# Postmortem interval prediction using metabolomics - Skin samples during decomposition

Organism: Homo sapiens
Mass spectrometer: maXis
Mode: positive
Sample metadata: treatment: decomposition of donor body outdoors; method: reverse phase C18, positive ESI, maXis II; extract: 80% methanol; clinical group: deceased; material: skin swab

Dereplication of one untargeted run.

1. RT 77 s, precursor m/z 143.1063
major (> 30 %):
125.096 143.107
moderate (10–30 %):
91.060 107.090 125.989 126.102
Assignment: C8H15O2+; most likely C8H14O2 as [M+H]+. No structure assigned. Confidence 0.93.
Annotated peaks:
125.096 = C8H13O+ loss of H2O
143.107 = C8H15O2+ (precursor)
Chance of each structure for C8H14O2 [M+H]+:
0.32 gamma-Octanolactone, CCCCC1CCC(=O)O1
0.13 2,5-dimethylcyclohexene-1,3-diol, CC1=C(O)CC(C)CC1O
0.08 2-ethyl-2-methyloxan-3-one, CCC1(C)OCCCC1=O
0.47 not listed

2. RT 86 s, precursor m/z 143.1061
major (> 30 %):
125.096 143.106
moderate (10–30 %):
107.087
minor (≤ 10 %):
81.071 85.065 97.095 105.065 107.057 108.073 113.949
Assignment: C8H15O2+; most likely C8H14O2 as [M+H]+. No structure assigned. Confidence 0.93.
Annotated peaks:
81.071 = C6H9+ loss of C2H6O2
85.065 = C5H9O+ loss of C3H6O
107.087 = C8H11+ loss of 2 H2O
125.096 = C8H13O+ loss of H2O
143.106 = C8H15O2+ (precursor)
Chance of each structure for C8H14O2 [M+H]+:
0.08 gamma-Octanolactone, CCCCC1CCC(=O)O1
0.04 3,6-Octanedione, CCC(=O)CCC(=O)CC
0.04 6-methylheptane-2,5-dione, CC(=O)CCC(=O)C(C)C
0.03 3-methylheptane-2,6-dione, CC(=O)CCC(C)C(C)=O
0.03 2,5-Octanedione, CCCC(=O)CCC(C)=O
0.78 not listed

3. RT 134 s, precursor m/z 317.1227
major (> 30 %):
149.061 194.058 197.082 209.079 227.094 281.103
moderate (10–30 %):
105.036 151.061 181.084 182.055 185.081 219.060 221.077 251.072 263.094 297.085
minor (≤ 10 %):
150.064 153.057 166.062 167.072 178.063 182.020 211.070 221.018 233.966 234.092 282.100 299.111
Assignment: Ion formula C14H21O8+; adduct and structure open. Possibly formed in the source. Confidence 0.98.
Annotated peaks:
149.061 = C9H9O2+
151.061 = C5H11O5+
167.072 = C9H11O3+
181.084 = C10H13O3+
185.081 = C9H13O4+
197.082 = C10H13O4+
209.079 = C11H13O4+
227.094 = C11H15O5+ loss of C3H6O3
263.094 = C14H15O5+ loss of 3 H2O
281.103 = C14H17O6+ loss of 2 H2O
299.111 = C14H19O7+ loss of H2O

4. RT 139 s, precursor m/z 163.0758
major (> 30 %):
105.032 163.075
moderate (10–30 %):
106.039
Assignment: Ion formula C10H11O2+; adduct and structure open. Possibly formed in the source. Confidence 1.00.
Annotated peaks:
105.032 = C7H5O+ loss of C3H6O
163.075 = C10H11O2+ (precursor)

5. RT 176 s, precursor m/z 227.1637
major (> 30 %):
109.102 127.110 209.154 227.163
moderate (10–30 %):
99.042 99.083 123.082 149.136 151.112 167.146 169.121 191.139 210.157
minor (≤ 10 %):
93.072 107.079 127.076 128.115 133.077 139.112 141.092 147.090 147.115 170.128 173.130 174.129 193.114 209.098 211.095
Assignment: C13H23O3+; most likely C13H22O3 as [M+H]+. No structure assigned. Confidence 0.92.
Annotated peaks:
109.102 = C8H13+
123.082 = C8H11O+
127.076 = C7H11O2+
127.110 = C8H15O+
139.112 = C9H15O+ loss of C4H8O2
141.092 = C8H13O2+ loss of C5H10O
147.115 = C11H15+ loss of C2H8O3
151.112 = C10H15O+ loss of C3H8O2
169.121 = C10H17O2+ loss of C3H6O
209.154 = C13H21O2+ loss of H2O
227.163 = C13H23O3+ (precursor)

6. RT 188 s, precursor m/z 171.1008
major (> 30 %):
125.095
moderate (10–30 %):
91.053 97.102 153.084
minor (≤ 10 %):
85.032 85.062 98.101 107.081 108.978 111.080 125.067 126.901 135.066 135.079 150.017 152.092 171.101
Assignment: C9H15O3+; most likely C9H14O3 as [M+H]+. No structure assigned. Confidence 0.92.
Annotated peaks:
91.053 = C7H7+ loss of C2H8O3
97.102 = C7H13+ loss of C2H2O3
111.080 = C7H11O+ loss of C2H4O2
125.095 = C8H13O+ loss of CH2O2
135.079 = C9H11O+ loss of 2 H2O
171.101 = C9H15O3+ (precursor)
Chance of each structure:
0.05 3,3,6,6-tetramethyloxane-2,5-dione, CC1(C)CC(=O)C(C)(C)OC1=O as [M+H]+
0.04 2,2-dimethyl-4-oxocyclohexane-1-carboxylic acid, CC1(C)CC(=O)CCC1C(=O)O as [M+H]+
0.04 Azelaic acid, O=C(O)CCCCCCCC(=O)O as [M+H-H2O]+
0.03 1,2,2-trimethyl-3-oxocyclopentane-1-carboxylic acid, CC1(C)C(=O)CCC1(C)C(=O)O as [M+H]+
0.84 not listed

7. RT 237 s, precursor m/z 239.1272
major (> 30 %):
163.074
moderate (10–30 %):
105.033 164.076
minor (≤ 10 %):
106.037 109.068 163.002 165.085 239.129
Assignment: C13H19O4+; most likely C13H18O4 as [M+H]+. No structure assigned. Class: Benzene and substituted derivatives. Confidence 1.00.
Annotated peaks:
105.033 = C7H5O+
163.074 = C10H11O2+ loss of C3H8O2
239.129 = C13H19O4+ (precursor)
Chance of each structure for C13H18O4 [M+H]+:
0.30 1-(2-hydroxypropoxy)propan-2-yl benzoate, CC(O)COCC(C)OC(=O)c1ccccc1
0.12 3-(3-hydroxypropoxy)propyl benzoate, O=C(OCCCOCCCO)c1ccccc1
0.06 2-(2-hydroxypropoxy)propyl benzoate, CC(O)COC(C)COC(=O)c1ccccc1
0.06 1-(1-hydroxypropan-2-yloxy)propan-2-yl benzoate, CC(CO)OCC(C)OC(=O)c1ccccc1
0.03 2-(1-hydroxypropan-2-yloxy)propyl benzoate, CC(CO)OC(C)COC(=O)c1ccccc1
0.43 not listed

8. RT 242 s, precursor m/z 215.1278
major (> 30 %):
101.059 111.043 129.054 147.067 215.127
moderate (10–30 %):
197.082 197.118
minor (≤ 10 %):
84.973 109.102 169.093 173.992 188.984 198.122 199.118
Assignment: C11H19O4+; most likely C11H18O4 as [M+H]+. No structure assigned. Confidence 0.90.
Annotated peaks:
101.059 = C5H9O2+
109.102 = C8H13+
111.043 = C6H7O2+
129.054 = C6H9O3+ loss of C5H10O
147.067 = C6H11O4+ loss of C5H8
197.118 = C11H17O3+ loss of H2O
215.127 = C11H19O4+ (precursor)
Chance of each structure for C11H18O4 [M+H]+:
0.16 1,7-dioxacyclotridecane-8,13-dione, O=C1CCCCC(=O)OCCCCCO1
0.13 3,3-dimethyl-1,5-dioxacycloundecane-6,11-dione, CC1(C)COC(=O)CCCCC(=O)OC1
0.04 C=CCCCOC(=O)CCCCC(=O)O (in silico)
0.67 not listed

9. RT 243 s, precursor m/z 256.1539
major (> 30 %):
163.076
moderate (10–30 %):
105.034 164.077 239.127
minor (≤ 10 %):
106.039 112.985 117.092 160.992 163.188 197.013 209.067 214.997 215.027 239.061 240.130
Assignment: C13H22NO4+; most likely C13H18O4 as [M+NH4]+. No structure assigned. Class: Benzene and substituted derivatives. Confidence 0.97.
Annotated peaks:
105.034 = C7H5O+
163.076 = C10H11O2+ loss of C3H11NO2
239.127 = C13H19O4+ loss of NH3
Chance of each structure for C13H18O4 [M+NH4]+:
0.28 1-(2-hydroxypropoxy)propan-2-yl benzoate, CC(O)COCC(C)OC(=O)c1ccccc1
0.09 1-(1-hydroxypropan-2-yloxy)propan-2-yl benzoate, CC(CO)OCC(C)OC(=O)c1ccccc1
0.07 2-(2-hydroxypropoxy)propyl benzoate, CC(O)COC(C)COC(=O)c1ccccc1
0.03 2-(1-hydroxypropan-2-yloxy)propyl benzoate, CC(CO)OC(C)COC(=O)c1ccccc1
0.53 not listed

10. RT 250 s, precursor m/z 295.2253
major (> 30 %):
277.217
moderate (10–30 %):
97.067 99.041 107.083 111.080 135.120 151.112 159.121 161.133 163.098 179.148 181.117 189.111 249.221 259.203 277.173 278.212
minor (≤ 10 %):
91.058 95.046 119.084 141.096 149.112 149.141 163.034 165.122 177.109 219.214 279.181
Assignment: Ion formula C18H31O3+; adduct and structure open. Confidence 0.99.
Annotated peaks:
111.080 = C7H11O+
119.084 = C9H11+
151.112 = C10H15O+
161.133 = C12H17+
249.221 = C17H29O+ loss of CH2O2
259.203 = C18H27O+ loss of 2 H2O
277.217 = C18H29O2+ loss of H2O

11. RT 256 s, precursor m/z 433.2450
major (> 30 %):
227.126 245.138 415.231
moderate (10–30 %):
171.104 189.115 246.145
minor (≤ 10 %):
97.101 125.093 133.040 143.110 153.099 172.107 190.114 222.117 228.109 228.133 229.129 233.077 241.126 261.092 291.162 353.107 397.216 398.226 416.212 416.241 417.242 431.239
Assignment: Best ion formula, uncertain: C21H37O9+.
Annotated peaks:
97.101 = C7H13+
227.126 = C12H19O4+
245.138 = C12H21O5+
415.231 = C21H35O8+ loss of H2O

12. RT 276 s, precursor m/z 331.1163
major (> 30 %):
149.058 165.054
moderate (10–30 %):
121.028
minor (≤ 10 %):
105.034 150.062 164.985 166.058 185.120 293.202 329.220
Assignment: C18H19O6+; most likely C18H18O6 as [M+H]+. No structure assigned. Class: Benzene and substituted derivatives. Confidence 0.96.
Annotated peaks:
105.034 = C7H5O+
121.028 = C7H5O2+
149.058 = C9H9O2+
165.054 = C9H9O3+
Chance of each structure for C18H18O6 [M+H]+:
0.15 O=C(OCCOCCOC(=O)c1ccc(O)cc1)c1ccccc1 (in silico)
0.03 O=C(OCCOCCOC(=O)c1ccccc1O)c1ccccc1 (in silico)
0.82 not listed

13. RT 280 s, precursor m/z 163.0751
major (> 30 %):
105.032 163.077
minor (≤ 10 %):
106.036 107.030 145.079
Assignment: Ion formula C10H11O2+; adduct and structure open. Possibly formed in the source. Confidence 0.92.
Annotated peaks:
105.032 = C7H5O+ loss of C3H6O
163.077 = C10H11O2+ (precursor)

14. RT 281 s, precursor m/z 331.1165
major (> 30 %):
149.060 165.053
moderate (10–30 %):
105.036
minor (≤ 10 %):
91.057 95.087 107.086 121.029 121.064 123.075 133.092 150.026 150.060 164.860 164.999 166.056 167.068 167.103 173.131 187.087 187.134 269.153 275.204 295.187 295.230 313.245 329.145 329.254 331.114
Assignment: C18H19O6+; most likely C18H18O6 as [M+H]+. No structure assigned. Confidence 0.93.
Annotated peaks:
121.029 = C7H5O2+
149.060 = C9H9O2+
165.053 = C9H9O3+
331.114 = C18H19O6+ (precursor)
Chance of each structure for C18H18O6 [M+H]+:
0.15 O=C(OCCOCCOC(=O)c1ccc(O)cc1)c1ccccc1 (in silico)
0.03 O=C(OCCOCCOC(=O)c1ccccc1O)c1ccccc1 (in silico)
0.82 not listed

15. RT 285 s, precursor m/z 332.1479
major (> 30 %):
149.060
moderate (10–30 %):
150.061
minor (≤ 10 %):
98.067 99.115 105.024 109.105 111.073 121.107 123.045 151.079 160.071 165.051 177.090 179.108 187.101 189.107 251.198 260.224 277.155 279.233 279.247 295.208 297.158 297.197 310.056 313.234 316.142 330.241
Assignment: Ion formula C18H22NO5+; adduct and structure open. Confidence 0.93.
Annotated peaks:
149.060 = C9H9O2+
177.090 = C11H13O2+
179.108 = C11H15O2+

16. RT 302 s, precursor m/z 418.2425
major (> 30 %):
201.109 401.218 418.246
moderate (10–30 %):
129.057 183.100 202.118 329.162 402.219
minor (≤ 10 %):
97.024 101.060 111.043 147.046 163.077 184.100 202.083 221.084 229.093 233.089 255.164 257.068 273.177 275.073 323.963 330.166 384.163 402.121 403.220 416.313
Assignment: Ion formula C20H36NO8+; adduct and structure open. Confidence 1.00.
Annotated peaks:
101.060 = C5H9O2+
111.043 = C6H7O2+
183.100 = C10H15O3+
329.162 = C16H25O7+ loss of C4H11NO
401.218 = C20H33O8+ loss of NH3
418.246 = C20H36NO8+ (precursor)

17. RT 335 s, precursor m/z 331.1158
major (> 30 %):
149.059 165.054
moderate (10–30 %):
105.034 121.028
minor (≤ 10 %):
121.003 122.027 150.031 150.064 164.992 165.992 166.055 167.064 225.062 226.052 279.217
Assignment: C18H19O6+; most likely C18H18O6 as [M+H]+. No structure assigned. Class: Benzene and substituted derivatives. Confidence 0.95.
Annotated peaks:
105.034 = C7H5O+
121.028 = C7H5O2+
149.059 = C9H9O2+
165.054 = C9H9O3+
Chance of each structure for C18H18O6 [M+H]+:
0.15 O=C(OCCOCCOC(=O)c1ccc(O)cc1)c1ccccc1 (in silico)
0.03 O=C(OCCOCCOC(=O)c1ccccc1O)c1ccccc1 (in silico)
0.82 not listed

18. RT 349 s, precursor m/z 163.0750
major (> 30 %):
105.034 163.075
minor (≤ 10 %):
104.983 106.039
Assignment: Ion formula C10H11O2+; adduct and structure open. Confidence 1.00.
Annotated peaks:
105.034 = C7H5O+ loss of C3H6O
163.075 = C10H11O2+ (precursor)
Chance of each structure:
0.38 Allyl benzoate, C=CCOC(=O)c1ccccc1 as [M+H]+
0.11 Benzoylacetone, CC(=O)CC(=O)c1ccccc1 as [M+H]+
0.06 3-hydroxypropyl benzoate, O=C(OCCCO)c1ccccc1 as [M+H-H2O]+
0.45 not listed

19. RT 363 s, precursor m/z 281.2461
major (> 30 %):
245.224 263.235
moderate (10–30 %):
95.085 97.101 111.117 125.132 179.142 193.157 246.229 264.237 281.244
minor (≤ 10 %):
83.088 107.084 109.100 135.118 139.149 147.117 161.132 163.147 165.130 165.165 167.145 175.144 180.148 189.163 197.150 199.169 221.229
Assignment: Ion formula C18H33O2+; adduct and structure open. Class: Fatty Acyls. Confidence 1.00.
Annotated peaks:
95.085 = C7H11+
97.101 = C7H13+
107.084 = C8H11+
109.100 = C8H13+
111.117 = C8H15+
125.132 = C9H17+
135.118 = C10H15+
139.149 = C10H19+
147.117 = C11H15+
163.147 = C12H19+
165.165 = C12H21+
167.145 = C11H19O+
179.142 = C12H19O+
193.157 = C13H21O+ loss of C5H12O
199.169 = C12H23O2+ loss of C6H10
245.224 = C18H29+ loss of 2 H2O
263.235 = C18H31O+ loss of H2O

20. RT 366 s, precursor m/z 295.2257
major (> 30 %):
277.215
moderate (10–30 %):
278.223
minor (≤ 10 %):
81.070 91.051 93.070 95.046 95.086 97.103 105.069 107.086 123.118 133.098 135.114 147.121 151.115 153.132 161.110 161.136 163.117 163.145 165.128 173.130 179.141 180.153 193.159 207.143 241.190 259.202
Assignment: Ion formula C18H31O3+; adduct and structure open. Confidence 1.00.
Annotated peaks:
95.086 = C7H11+
165.128 = C11H17O+
277.215 = C18H29O2+ loss of H2O

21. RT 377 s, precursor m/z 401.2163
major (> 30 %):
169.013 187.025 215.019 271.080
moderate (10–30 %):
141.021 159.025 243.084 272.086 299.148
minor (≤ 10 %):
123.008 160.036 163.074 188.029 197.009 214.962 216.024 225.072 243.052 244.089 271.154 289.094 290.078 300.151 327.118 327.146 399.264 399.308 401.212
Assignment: C20H33O8+; most likely C20H32O8 as [M+H]+. No structure assigned. Class: Carboxylic acids and derivatives. Confidence 0.98.
Annotated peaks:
169.013 = C7H5O5+
187.025 = C7H7O6+
197.009 = C8H5O6+
215.019 = C8H7O7+
243.084 = C11H15O6+
271.080 = C12H15O7+
299.148 = C15H23O6+
327.146 = C16H23O7+ loss of C4H10O

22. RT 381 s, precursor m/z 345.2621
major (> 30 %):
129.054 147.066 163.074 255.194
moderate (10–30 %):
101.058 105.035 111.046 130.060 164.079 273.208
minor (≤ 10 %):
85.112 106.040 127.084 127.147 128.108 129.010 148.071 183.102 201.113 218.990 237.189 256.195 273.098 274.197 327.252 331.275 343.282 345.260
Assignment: Ion formula C19H37O5+; adduct and structure open. Confidence 1.00.
Annotated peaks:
101.058 = C5H9O2+
105.035 = C7H5O+
111.046 = C6H7O2+
129.054 = C6H9O3+
147.066 = C6H11O4+
163.074 = C10H11O2+
201.113 = C10H17O4+
255.194 = C15H27O3+ loss of C4H10O2
273.208 = C15H29O4+ loss of C4H8O
327.252 = C19H35O4+ loss of H2O
345.260 = C19H37O5+ (precursor)
